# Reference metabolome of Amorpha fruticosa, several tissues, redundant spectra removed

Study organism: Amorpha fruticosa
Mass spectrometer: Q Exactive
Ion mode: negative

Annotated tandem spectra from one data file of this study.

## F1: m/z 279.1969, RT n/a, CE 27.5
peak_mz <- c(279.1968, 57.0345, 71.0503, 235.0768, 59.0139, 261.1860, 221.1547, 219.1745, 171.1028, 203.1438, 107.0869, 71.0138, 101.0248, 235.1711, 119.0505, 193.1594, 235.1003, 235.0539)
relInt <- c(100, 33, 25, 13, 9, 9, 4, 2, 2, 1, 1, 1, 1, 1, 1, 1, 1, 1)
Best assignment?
Likely formula C17H28O3 ([M-H]-, ion C17H27O3-). Confidence 0.98.
Annotated peaks: 57.0345 = C3H5O- | 59.0139 = C2H3O2- | 71.0503 = C4H7O- | 107.0869 = C8H11- | 171.1028 = C9H15O3- | 203.1438 = C14H19O- (loss of C3H8O2) | 221.1547 = C14H21O2- (loss of C3H6O) | 261.1860 = C17H25O2- (loss of H2O) | 279.1968 = C17H27O3- (precursor)

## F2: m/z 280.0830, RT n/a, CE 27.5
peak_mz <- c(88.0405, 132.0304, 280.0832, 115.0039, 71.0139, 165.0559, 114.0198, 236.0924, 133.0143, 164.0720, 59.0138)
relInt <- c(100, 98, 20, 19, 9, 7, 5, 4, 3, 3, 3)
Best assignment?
Likely formula C13H15NO6 ([M-H]-, ion C13H14NO6-). Likely class: Carboxylic acids and derivatives. Confidence 1.00.
Candidates for C13H15NO6 [M-H]-, with the chance of each: 2-[[2-(4-methoxyphenyl)acetyl]amino]butanedioic acid, COc1ccc(CC(=O)NC(CC(=O)O)C(=O)O)cc1 (48%) | none of these (52%)
Annotated peaks: 71.0139 = C3H3O2- | 88.0405 = C3H6NO2- | 114.0198 = C4H4NO3- | 115.0039 = C4H3O4- | 132.0304 = C4H6NO4- | 165.0559 = C9H9O3- | 280.0832 = C13H14NO6- (precursor)

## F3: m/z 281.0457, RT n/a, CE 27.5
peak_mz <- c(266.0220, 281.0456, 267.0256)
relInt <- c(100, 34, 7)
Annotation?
Likely formula C16H10O5 ([M-H]-, ion C16H9O5-). Confidence 0.99.
Candidates for C16H10O5 [M-H]-, with the chance of each: 9-O-Methylcoumestrol, COc1ccc2c(c1)oc1c3ccc(O)cc3oc(=O)c21 (18%) | none of these (82%)

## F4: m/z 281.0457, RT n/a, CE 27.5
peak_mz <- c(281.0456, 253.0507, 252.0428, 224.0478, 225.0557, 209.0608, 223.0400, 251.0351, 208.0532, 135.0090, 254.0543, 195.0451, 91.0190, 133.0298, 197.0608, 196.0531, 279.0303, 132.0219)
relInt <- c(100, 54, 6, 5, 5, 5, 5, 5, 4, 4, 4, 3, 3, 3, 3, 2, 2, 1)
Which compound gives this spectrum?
C16H10O5, seen as [M-H]-. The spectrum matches Pseudobaptigenin, c1cc(-c2coc3cc(O)ccc3c2=O)cc2c1OCO2 (MSI level 2). (Isoflavonoids).
Annotated peaks: 133.0298 = C8H5O2- | 195.0451 = C13H7O2- (loss of C3H2O3) | 197.0608 = C13H9O2- (loss of C3O3) | 209.0608 = C14H9O2- (loss of C2O3) | 225.0557 = C14H9O3- (loss of C2O2) | 252.0428 = C15H8O4-• | 253.0507 = C15H9O4- (loss of CO) | 281.0456 = C16H9O5- (precursor)

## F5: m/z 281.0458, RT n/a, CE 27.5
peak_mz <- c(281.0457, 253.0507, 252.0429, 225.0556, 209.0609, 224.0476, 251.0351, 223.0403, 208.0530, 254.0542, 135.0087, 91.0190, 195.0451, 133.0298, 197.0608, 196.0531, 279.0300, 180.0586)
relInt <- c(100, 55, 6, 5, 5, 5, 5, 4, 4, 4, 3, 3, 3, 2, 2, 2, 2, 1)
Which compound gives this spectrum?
[M-H]- of Pseudobaptigenin (C16H10O5); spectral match. O=c1c(-c2ccc3c(c2)OCO3)coc2cc(O)ccc12. Class: Phenylpropanoids and polyketides / Isoflavonoids.
Annotated peaks: 133.0298 = C8H5O2- | 195.0451 = C13H7O2- (loss of C3H2O3) | 197.0608 = C13H9O2- (loss of C3O3) | 209.0609 = C14H9O2- (loss of C2O3) | 225.0556 = C14H9O3- (loss of C2O2) | 252.0429 = C15H8O4-• | 253.0507 = C15H9O4- (loss of CO) | 281.0457 = C16H9O5- (precursor)

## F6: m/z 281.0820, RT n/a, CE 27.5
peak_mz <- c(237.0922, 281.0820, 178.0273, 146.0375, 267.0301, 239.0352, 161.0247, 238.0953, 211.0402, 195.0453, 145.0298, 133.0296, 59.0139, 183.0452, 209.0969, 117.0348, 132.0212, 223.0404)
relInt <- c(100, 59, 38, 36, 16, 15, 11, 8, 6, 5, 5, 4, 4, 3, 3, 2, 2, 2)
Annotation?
Likely formula C17H14O4 ([M-H]-, ion C17H13O4-). Confidence 1.00.
Candidates for C17H14O4 [M-H]-, with the chance of each: Cc1oc2ccc(OCc3ccccc3)cc2c1C(=O)O (9%) | O=C(O)c1cc2c(CCc3ccccc3)cc(O)cc2o1 (in silico) (7%) | none of these (84%)
Annotated peaks: 133.0296 = C8H5O2- | 145.0298 = C9H5O2- | 146.0375 = C9H6O2-• | 161.0247 = C9H5O3- | 178.0273 = C9H6O4-• | 195.0453 = C13H7O2- (loss of C4H6O2) | 211.0402 = C13H7O3- (loss of C4H6O) | 237.0922 = C16H13O2- (loss of CO2) | 281.0820 = C17H13O4- (precursor)

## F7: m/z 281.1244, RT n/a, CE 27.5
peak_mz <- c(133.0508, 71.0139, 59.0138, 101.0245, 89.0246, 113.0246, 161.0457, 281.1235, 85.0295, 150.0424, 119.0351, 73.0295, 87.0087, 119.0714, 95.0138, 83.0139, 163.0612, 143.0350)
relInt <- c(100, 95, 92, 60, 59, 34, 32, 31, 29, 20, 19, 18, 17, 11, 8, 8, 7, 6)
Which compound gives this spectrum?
Likely formula C11H22O8 ([M-H]-, ion C11H21O8-). Confidence 0.96.
Candidates for C11H22O8 [M-H]-, with the chance of each: CC(O)C(O)CCOC1OC(CO)C(O)C(O)C1O (6%) | CC(C)(O)C(O)COC1OC(CO)C(O)C(O)C1O (in silico) (5%) | none of these (89%)
Annotated peaks: 59.0138 = C2H3O2- | 71.0139 = C3H3O2- | 73.0295 = C3H5O2- | 83.0139 = C4H3O2- | 85.0295 = C4H5O2- | 87.0087 = C3H3O3- | 89.0246 = C3H5O3- | 95.0138 = C5H3O2- | 101.0245 = C4H5O3- | 113.0246 = C5H5O3- | 119.0351 = C4H7O4- | 119.0714 = C5H11O3- | 133.0508 = C5H9O4- | 143.0350 = C6H7O4- | 161.0457 = C6H9O5- | 163.0612 = C6H11O5- | 281.1235 = C11H21O8- (precursor)

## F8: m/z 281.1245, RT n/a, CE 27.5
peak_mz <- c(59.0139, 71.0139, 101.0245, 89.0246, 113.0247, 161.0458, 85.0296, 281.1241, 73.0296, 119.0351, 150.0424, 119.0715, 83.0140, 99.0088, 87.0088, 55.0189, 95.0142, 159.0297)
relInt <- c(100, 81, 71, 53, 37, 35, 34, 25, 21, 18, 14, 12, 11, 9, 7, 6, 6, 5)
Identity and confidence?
Likely formula C11H22O8 ([M-H]-, ion C11H21O8-). Confidence 0.98.
Candidates for C11H22O8 [M-H]-, with the chance of each: CC(O)C(O)CCOC1OC(CO)C(O)C(O)C1O (6%) | CC(C)(O)C(O)COC1OC(CO)C(O)C(O)C1O (in silico) (5%) | none of these (89%)
Annotated peaks: 55.0189 = C3H3O- | 59.0139 = C2H3O2- | 71.0139 = C3H3O2- | 73.0296 = C3H5O2- | 83.0140 = C4H3O2- | 85.0296 = C4H5O2- | 87.0088 = C3H3O3- | 89.0246 = C3H5O3- | 95.0142 = C5H3O2- | 99.0088 = C4H3O3- | 101.0245 = C4H5O3- | 113.0247 = C5H5O3- | 119.0351 = C4H7O4- | 119.0715 = C5H11O3- | 161.0458 = C6H9O5- | 281.1241 = C11H21O8- (precursor)
